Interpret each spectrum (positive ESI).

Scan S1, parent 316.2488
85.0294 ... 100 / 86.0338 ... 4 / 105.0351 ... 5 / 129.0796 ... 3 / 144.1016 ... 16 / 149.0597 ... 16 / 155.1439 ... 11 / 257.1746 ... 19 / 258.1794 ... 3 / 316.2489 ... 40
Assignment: Level 3: CAR 10:0 | C17H33NO4 | [M+H]+. Observed at 5.4 min.
Peak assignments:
- m/z 85.0294 C4H5O2+
- m/z 144.1016 C7H14NO2+
- m/z 149.0597 C9H9O2+
- m/z 155.1439 C10H19O+
- m/z 257.1746 C14H25O4+
- m/z 316.2489 C17H34NO4+ (precursor)

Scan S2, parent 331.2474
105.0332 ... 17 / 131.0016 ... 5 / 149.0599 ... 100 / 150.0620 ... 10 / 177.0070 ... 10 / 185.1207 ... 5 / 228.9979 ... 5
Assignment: Not annotated. Observed at 5.5 min.

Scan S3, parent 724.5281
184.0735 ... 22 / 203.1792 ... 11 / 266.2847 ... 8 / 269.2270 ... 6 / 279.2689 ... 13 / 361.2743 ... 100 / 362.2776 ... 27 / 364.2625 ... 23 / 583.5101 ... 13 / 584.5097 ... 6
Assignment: Ion formula C41H75NO7P+; adduct and structure open. Likely class: Glycerophospholipids. Observed at 9.2 min.
Peak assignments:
- m/z 203.1792 C15H23+
- m/z 266.2847 C18H36N+
- m/z 269.2270 C20H29+
- m/z 279.2689 C19H35O+
- m/z 361.2743 C23H37O3+
- m/z 364.2625 C18H39NO4P+
- m/z 583.5101 C39H67O3+

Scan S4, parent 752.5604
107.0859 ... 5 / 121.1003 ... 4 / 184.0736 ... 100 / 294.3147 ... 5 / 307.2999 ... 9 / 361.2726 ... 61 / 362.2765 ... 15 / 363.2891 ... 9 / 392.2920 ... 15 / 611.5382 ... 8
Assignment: Ion formula C43H79NO7P+; adduct and structure open. Likely class: Glycerophospholipids. Observed at 8.4 min.
Peak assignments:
- m/z 107.0859 C8H11+
- m/z 307.2999 C21H39O+

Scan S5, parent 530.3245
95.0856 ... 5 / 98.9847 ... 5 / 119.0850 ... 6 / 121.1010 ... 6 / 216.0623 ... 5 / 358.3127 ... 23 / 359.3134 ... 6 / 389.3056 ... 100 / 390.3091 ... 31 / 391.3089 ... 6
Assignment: [M+H]+ of LPE 22:4, C27H48NO7P (rule-based lipid annotation). Observed at 7.2 min.
Peak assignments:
- m/z 95.0856 C7H11+
- m/z 98.9847 H4O4P+
- m/z 119.0850 C9H11+
- m/z 121.1010 C9H13+
- m/z 389.3056 C25H41O3+

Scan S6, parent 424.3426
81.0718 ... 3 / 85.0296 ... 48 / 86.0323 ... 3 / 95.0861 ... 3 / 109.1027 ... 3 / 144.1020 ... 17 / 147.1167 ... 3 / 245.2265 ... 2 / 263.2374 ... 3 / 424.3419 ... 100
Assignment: [M]+ of CAR 18:2, C25H46NO4. Observed at 7.2 min.
Peak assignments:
- m/z 85.0296 C4H5O2+
- m/z 95.0861 C7H11+
- m/z 144.1020 C7H14NO2+
- m/z 147.1167 C11H15+
- m/z 245.2265 C18H29+
- m/z 263.2374 C18H31O+
- m/z 424.3419 C25H46NO4+ (precursor)

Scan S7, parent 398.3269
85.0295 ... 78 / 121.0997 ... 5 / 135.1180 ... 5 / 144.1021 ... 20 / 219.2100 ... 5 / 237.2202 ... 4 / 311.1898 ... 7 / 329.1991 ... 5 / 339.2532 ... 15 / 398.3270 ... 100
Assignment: [M+H]+ of CAR 16:1, C23H43NO4 (rule-based lipid annotation). Observed at 7.0 min.
Peak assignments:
- m/z 85.0295 C4H5O2+
- m/z 135.1180 C10H15+
- m/z 144.1021 C7H14NO2+
- m/z 339.2532 C20H35O4+
- m/z 398.3270 C23H44NO4+ (precursor)

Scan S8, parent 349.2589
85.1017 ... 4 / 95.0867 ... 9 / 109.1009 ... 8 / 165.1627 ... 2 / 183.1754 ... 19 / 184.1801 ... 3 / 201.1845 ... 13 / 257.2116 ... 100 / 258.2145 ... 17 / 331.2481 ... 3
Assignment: Likely formula C18H36O6 ([M+H]+, ion C18H37O6+). Likely class: Glycerolipids. Observed at 6.6 min.
Possible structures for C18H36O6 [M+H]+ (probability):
- 0.31 [3-(2,3-dihydroxypropoxy)-2-hydroxypropyl] dodecanoate, CCCCCCCCCCCC(=O)OCC(O)COCC(O)CO
- 0.04 [2-(2,3-dihydroxypropoxy)-3-hydroxypropyl] dodecanoate, CCCCCCCCCCCC(=O)OCC(CO)OCC(O)CO
- 0.65 not listed
Peak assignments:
- m/z 95.0867 C7H11+
- m/z 109.1009 C8H13+
- m/z 183.1754 C12H23O+
- m/z 201.1845 C12H25O2+
- m/z 257.2116 C15H29O3+

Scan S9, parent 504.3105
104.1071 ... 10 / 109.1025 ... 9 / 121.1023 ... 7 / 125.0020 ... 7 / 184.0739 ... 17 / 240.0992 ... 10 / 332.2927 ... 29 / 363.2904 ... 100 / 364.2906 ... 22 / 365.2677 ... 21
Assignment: Ion formula C25H47NO7P+; adduct and structure open. Likely class: Glycerophospholipids. Observed at 7.0 min.
Peak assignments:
- m/z 104.1071 C5H14NO+
- m/z 121.1023 C9H13+
- m/z 363.2904 C23H39O3+

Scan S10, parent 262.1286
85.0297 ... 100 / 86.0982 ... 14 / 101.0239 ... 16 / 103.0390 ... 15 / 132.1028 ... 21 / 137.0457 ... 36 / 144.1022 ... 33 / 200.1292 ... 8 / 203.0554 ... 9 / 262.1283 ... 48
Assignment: Fragments are those of a acylcarnitine. Mass fits CAR 4:1;O2, C11H19NO6, as [M+H]+. The places of the oxygens and of any double bond are not determined. Observed at 0.3 min.
Peak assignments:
- m/z 101.0239 C4H5O3+
- m/z 103.0390 C4H7O3+
- m/z 132.1028 C6H14NO2+
- m/z 137.0457 C4H9O5+
- m/z 144.1022 C7H14NO2+
- m/z 200.1292 C10H18NO3+
- m/z 203.0554 C8H11O6+
- m/z 262.1283 C11H20NO6+ (precursor)

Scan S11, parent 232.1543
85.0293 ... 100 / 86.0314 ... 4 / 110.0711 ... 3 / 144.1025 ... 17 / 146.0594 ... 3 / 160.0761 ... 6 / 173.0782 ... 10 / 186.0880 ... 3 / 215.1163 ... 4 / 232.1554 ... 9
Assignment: Ion formula C11H22NO4+; adduct and structure open. Likely class: Fatty Acyls. Observed at 0.5 min.
Peak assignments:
- m/z 85.0293 C4H5O2+
- m/z 144.1025 C7H14NO2+
- m/z 232.1554 C11H22NO4+ (precursor)

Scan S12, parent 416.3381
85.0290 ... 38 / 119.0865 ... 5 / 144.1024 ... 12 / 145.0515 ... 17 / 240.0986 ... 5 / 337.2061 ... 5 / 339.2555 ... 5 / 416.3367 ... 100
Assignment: [M+H]+ of CAR 16:0;O, C23H45NO5 (rule-based lipid annotation). Observed at 6.7 min.
Peak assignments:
- m/z 85.0290 C4H5O2+
- m/z 119.0865 C9H11+
- m/z 144.1024 C7H14NO2+
- m/z 416.3367 C23H46NO5+ (precursor)

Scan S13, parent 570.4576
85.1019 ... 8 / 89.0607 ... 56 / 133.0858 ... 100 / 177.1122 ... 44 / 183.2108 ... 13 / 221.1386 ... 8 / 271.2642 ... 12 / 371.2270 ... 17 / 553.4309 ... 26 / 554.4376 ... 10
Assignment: Likely formula C29H60O9 ([M+NH4]+, ion C29H64NO9+). Likely class: Organooxygen compounds. Observed at 8.2 min.
Possible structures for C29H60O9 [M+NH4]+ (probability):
- 0.33 CCCCCCCCCCCCCOCCOCCOCCOCCOCCOCCOCCOCCO
- 0.07 CC(C)CCCCCCCCCCOCCOCCOCCOCCOCCOCCOCCOCCO
- 0.60 not listed
Peak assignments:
- m/z 85.1019 C6H13+
- m/z 89.0607 C4H9O2+
- m/z 133.0858 C6H13O3+
- m/z 177.1122 C8H17O4+
- m/z 183.2108 C13H27+
- m/z 221.1386 C10H21O5+
- m/z 271.2642 C17H35O2+

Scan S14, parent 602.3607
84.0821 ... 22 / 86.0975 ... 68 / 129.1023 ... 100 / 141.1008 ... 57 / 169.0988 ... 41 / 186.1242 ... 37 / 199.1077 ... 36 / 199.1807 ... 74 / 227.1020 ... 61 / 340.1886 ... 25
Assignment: No annotation. Observed at 4.2 min.

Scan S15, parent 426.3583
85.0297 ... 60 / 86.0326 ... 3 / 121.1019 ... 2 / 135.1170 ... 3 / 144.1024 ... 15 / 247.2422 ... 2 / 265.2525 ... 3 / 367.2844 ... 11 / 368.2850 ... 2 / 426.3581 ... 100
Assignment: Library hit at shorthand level: CAR 18:1 | C25H47NO4 | [M+H]+. Class: acylcarnitine. Observed at 7.6 min.
Peak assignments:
- m/z 135.1170 C10H15+
- m/z 144.1024 C7H14NO2+
- m/z 247.2422 C18H31+
- m/z 265.2525 C18H33O+
- m/z 367.2844 C22H39O4+
- m/z 426.3581 C25H48NO4+ (precursor)

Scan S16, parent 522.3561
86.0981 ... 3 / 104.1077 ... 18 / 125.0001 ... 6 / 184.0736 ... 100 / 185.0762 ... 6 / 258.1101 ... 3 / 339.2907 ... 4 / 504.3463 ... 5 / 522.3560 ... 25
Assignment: Fragments are those of a lysophosphatidylcholine. Mass fits LPC 18:1, C26H52NO7P, as [M+H]+. Observed at 7.2 min.
Peak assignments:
- m/z 104.1077 C5H14NO+
- m/z 125.0001 C2H6O4P+
- m/z 339.2907 C21H39O3+
- m/z 504.3463 C26H51NO6P+
- m/z 522.3560 C26H53NO7P+ (precursor)

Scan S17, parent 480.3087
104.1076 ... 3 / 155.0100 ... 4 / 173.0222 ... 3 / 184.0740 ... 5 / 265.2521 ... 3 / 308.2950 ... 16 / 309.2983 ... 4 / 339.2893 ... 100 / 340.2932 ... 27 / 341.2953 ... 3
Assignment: LPE 18:1, C23H46NO7P, [M+H]+; lysophosphatidylethanolamine by its class-specific fragments. Observed at 7.1 min.
Peak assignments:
- m/z 155.0100 C3H8O5P+
- m/z 308.2950 C20H38NO+

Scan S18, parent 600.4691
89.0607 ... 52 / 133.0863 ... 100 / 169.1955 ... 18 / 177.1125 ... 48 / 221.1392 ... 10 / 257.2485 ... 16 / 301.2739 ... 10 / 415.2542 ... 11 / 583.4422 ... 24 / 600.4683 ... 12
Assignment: Neutral formula C30H62O10 ([M+NH4]+); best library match Polidocanol, SMILES C(COCCOCCOCCOCCOCCOCCO)OCCOCCOCCCCCCCCCCCC. Branching and double-bond position are not determined by this spectrum. Class: Organooxygen compounds. Observed at 7.8 min.
Peak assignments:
- m/z 89.0607 C4H9O2+
- m/z 133.0863 C6H13O3+
- m/z 169.1955 C12H25+
- m/z 177.1125 C8H17O4+
- m/z 221.1392 C10H21O5+
- m/z 257.2485 C16H33O2+
- m/z 301.2739 C18H37O3+
- m/z 415.2542 C18H39O10+
- m/z 583.4422 C30H63O10+
- m/z 600.4683 C30H66NO10+ (precursor)

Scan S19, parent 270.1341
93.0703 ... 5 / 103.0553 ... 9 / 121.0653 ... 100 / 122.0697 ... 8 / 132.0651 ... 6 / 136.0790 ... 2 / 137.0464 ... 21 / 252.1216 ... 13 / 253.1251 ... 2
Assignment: Ion formula C13H20NO5+; adduct and structure open. Likely class: Phenols. Observed at 0.4 min.
Peak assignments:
- m/z 93.0703 C7H9+
- m/z 103.0553 C8H7+
- m/z 121.0653 C8H9O+
- m/z 132.0651 C5H10NO3+

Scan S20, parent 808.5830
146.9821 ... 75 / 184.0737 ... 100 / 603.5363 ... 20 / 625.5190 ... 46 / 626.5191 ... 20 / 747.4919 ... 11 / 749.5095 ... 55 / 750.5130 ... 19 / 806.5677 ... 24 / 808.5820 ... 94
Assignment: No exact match. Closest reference: PC 34:1 ([M+Na]+ 782.5670), shifted by +26.0157 (+C2H2). (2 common, 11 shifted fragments) Formula C44H84NO8P, [M+Na]+. Treat the relationship as a lead only. Observed at 8.9 min.
Peak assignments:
- m/z 146.9821 C2H5NaO4P+
- m/z 603.5363 C39H71O4+
- m/z 749.5095 C41H75NaO8P+
- m/z 808.5820 C44H84NNaO8P+ (precursor)

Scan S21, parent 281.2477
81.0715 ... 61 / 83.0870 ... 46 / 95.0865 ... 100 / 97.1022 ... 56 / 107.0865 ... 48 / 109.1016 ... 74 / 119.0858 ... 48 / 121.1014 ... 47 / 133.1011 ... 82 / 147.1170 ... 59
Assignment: Ion formula C18H33O2+; adduct and structure open. Likely class: Fatty Acyls. Observed at 7.3 min.
Peak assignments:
- m/z 95.0865 C7H11+
- m/z 97.1022 C7H13+
- m/z 107.0865 C8H11+
- m/z 109.1016 C8H13+
- m/z 119.0858 C9H11+
- m/z 121.1014 C9H13+
- m/z 133.1011 C10H13+
- m/z 147.1170 C11H15+

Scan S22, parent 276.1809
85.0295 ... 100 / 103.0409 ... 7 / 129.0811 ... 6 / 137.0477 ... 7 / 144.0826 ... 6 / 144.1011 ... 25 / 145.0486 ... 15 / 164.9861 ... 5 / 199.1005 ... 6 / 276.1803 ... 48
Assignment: CAR 6:0;O, C13H25NO5, [M+H]+; acylcarnitine by its class-specific fragments. Observed at 0.9 min.
Peak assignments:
- m/z 85.0295 C4H5O2+
- m/z 276.1803 C13H26NO5+ (precursor)

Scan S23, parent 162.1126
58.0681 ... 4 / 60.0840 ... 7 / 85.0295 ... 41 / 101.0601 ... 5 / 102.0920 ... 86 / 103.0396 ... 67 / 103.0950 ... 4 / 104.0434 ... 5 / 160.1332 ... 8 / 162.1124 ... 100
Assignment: Putatively Carnitine (C7H15NO3, [M+H]+): C[N+](C)(C)CC(O)CC(=O)[O-]. (Organic nitrogen compounds / Organonitrogen compounds). Observed at 0.3 min.
Peak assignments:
- m/z 85.0295 C4H5O2+ acylcarnitine marker
- m/z 102.0920 C5H12NO+
- m/z 103.0396 C4H7O3+
- m/z 162.1124 C7H16NO3+ (precursor)

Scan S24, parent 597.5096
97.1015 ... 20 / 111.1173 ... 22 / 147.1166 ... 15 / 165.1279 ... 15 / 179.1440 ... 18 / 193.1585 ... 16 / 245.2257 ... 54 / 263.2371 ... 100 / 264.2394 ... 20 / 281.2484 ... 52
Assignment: Ion formula C36H69O6+; adduct and structure open. Likely class: Fatty Acyls. Observed at 7.3 min.
Peak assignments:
- m/z 97.1015 C7H13+
- m/z 111.1173 C8H15+
- m/z 147.1166 C11H15+
- m/z 165.1279 C11H17O+
- m/z 179.1440 C12H19O+
- m/z 193.1585 C13H21O+
- m/z 263.2371 C18H31O+
- m/z 281.2484 C18H33O2+

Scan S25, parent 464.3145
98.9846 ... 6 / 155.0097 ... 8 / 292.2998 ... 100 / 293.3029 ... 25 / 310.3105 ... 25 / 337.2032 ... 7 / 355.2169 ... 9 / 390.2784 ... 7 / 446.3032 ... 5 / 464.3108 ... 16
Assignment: Likely formula C23H46NO6P ([M+H]+, ion C23H47NO6P+). Likely class: Glycerophospholipids. Observed at 7.3 min.
Possible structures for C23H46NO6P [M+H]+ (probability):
- 0.14 CCCCCC=CCC=CCCCCCCCCNCCOP(=O)(O)OCC(O)CO (in silico)
- 0.86 not listed
Peak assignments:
- m/z 98.9846 H4O4P+
- m/z 292.2998 C20H38N+
- m/z 310.3105 C20H40NO+
- m/z 390.2784 C20H41NO4P+
- m/z 446.3032 C23H45NO5P+
- m/z 464.3108 C23H47NO6P+ (precursor)

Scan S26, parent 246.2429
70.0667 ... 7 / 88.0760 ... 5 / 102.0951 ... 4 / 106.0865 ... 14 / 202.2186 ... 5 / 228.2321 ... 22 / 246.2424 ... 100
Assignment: Ion formula C14H32NO2+; adduct and structure open. Observed at 5.1 min.
Peak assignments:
- m/z 228.2321 C14H30NO+
- m/z 246.2424 C14H32NO2+ (precursor)

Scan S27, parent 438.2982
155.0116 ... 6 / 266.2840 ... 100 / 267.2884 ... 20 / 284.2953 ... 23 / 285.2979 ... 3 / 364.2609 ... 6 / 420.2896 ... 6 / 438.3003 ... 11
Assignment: Lipid LPE O-16:1 (C21H44NO6P, [M+H]+), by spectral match. Double-bond position and branching are not determined. Compound class: ether lysophosphatidylethanolamine. Observed at 7.1 min.
Peak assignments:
- m/z 155.0116 C3H8O5P+
- m/z 284.2953 C18H38NO+
- m/z 420.2896 C21H43NO5P+
- m/z 438.3003 C21H45NO6P+ (precursor)

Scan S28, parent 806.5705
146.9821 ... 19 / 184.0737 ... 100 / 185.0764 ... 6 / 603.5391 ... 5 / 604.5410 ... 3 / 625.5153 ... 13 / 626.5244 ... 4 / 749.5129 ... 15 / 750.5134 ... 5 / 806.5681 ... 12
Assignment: Likely formula C46H80NO8P ([M+H]+, ion C46H81NO8P+). Likely class: Glycerophospholipids. Observed at 8.7 min.
Peak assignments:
- m/z 749.5129 C43H74O8P+
- m/z 806.5681 C46H81NO8P+ (precursor)

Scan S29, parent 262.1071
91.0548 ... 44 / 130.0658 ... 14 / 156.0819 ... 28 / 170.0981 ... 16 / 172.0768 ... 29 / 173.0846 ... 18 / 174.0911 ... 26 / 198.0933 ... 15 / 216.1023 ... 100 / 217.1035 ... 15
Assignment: Likely formula C14H15NO4 ([M+H]+, ion C14H16NO4+). Observed at 4.3 min.
Peak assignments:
- m/z 91.0548 C7H7+
- m/z 130.0658 C9H8N+
- m/z 156.0819 C11H10N+
- m/z 172.0768 C11H10NO+
- m/z 173.0846 C11H11NO+•
- m/z 174.0911 C11H12NO+
- m/z 216.1023 C13H14NO2+

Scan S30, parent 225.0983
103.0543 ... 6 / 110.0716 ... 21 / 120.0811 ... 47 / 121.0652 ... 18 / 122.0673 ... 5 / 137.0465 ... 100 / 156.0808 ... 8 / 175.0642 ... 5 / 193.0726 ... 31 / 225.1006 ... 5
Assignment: Likely formula C9H12N4O3 ([M+H]+, ion C9H13N4O3+). Likely class: Imidazopyrimidines. Observed at 0.5 min.
Peak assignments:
- m/z 110.0716 C5H8N3+
- m/z 120.0811 C8H10N+
- m/z 137.0465 C5H5N4O+
- m/z 193.0726 C8H9N4O2+
- m/z 225.1006 C9H13N4O3+ (precursor)

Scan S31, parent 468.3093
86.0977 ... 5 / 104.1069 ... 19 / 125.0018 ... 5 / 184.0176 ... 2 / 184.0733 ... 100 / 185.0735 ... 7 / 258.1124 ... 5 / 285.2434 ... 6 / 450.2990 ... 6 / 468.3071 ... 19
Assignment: Level 3: LPC 14:0 | C22H46NO7P | [M+H]+. Observed at 6.4 min.
Peak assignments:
- m/z 104.1069 C5H14NO+
- m/z 285.2434 C17H33O3+
- m/z 450.2990 C22H45NO6P+
- m/z 468.3071 C22H47NO7P+ (precursor)

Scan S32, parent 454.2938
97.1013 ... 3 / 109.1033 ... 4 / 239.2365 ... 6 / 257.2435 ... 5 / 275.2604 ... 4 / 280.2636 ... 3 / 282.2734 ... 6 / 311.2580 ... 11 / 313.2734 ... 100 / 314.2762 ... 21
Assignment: Lipid: LPE 16:0 (C21H44NO7P, [M+H]+). Observed at 6.9 min.

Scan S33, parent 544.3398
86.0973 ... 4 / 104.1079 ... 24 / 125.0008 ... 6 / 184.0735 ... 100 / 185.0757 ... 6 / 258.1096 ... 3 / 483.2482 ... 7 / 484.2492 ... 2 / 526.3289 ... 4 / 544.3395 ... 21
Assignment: Lipid: LPC 20:4 (C28H50NO7P, [M+H]+). Observed at 6.8 min.
Peak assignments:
- m/z 86.0973 C5H12N+
- m/z 104.1079 C5H14NO+
- m/z 125.0008 C2H6O4P+
- m/z 544.3395 C28H51NO7P+ (precursor)

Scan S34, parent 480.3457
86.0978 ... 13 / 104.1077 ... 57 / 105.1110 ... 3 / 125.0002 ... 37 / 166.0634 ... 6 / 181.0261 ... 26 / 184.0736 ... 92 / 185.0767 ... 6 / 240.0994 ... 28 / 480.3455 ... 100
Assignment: Ion formula C24H51NO6P+; adduct and structure open. Likely class: Glycerophospholipids. Observed at 7.2 min.
Peak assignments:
- m/z 104.1077 C5H14NO+
- m/z 125.0002 C2H6O4P+
- m/z 166.0634 C5H13NO3P+
- m/z 181.0261 C5H10O5P+
- m/z 240.0994 C8H19NO5P+
- m/z 480.3455 C24H51NO6P+ (precursor)

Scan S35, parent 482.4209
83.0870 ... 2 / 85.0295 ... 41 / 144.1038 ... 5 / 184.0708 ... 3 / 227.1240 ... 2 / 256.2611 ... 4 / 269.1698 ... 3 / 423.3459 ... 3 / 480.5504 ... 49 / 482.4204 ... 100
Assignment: Fragments are those of a acylcarnitine. Mass fits CAR 22:1, C29H55NO4, as [M+H]+. Observed at 8.8 min.
Peak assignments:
- m/z 85.0295 C4H5O2+
- m/z 482.4204 C29H56NO4+ (precursor)

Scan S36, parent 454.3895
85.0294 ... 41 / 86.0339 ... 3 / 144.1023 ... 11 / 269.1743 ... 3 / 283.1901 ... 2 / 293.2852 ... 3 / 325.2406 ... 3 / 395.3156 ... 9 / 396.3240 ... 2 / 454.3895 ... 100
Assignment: [M+H]+ of CAR 20:1, C27H51NO4 (rule-based lipid annotation). Double-bond position and branching are not determined. Observed at 8.2 min.
Peak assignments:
- m/z 85.0294 C4H5O2+
- m/z 144.1023 C7H14NO2+
- m/z 293.2852 C20H37O+
- m/z 454.3895 C27H52NO4+ (precursor)

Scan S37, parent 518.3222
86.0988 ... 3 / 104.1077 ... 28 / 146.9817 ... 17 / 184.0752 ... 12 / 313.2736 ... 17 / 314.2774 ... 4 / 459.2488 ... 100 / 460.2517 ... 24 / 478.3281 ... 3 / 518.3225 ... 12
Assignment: [M+Na]+ of LPC 16:0, C24H50NO7P. Observed at 7.0 min.
Peak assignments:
- m/z 104.1077 C5H14NO+
- m/z 146.9817 C2H5NaO4P+
- m/z 459.2488 C21H41NaO7P+
- m/z 518.3225 C24H50NNaO7P+ (precursor)

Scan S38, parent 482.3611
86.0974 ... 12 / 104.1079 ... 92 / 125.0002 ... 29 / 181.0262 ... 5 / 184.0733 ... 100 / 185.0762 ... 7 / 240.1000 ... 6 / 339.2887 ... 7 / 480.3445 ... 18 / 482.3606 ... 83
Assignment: LPC O-16:0, C24H52NO6P, [M+H]+ (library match). Compound class: ether lysophosphatidylcholine. Observed at 7.2 min.
Peak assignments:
- m/z 86.0974 C5H12N+
- m/z 104.1079 C5H14NO+
- m/z 125.0002 C2H6O4P+
- m/z 482.3606 C24H53NO6P+ (precursor)

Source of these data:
Source given for the study: food metagenome
Mass spectrometer: maXis
Extract: ethanol
Method: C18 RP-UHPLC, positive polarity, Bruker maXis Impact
Study: GFOP - Food - Plate5 meat
Repository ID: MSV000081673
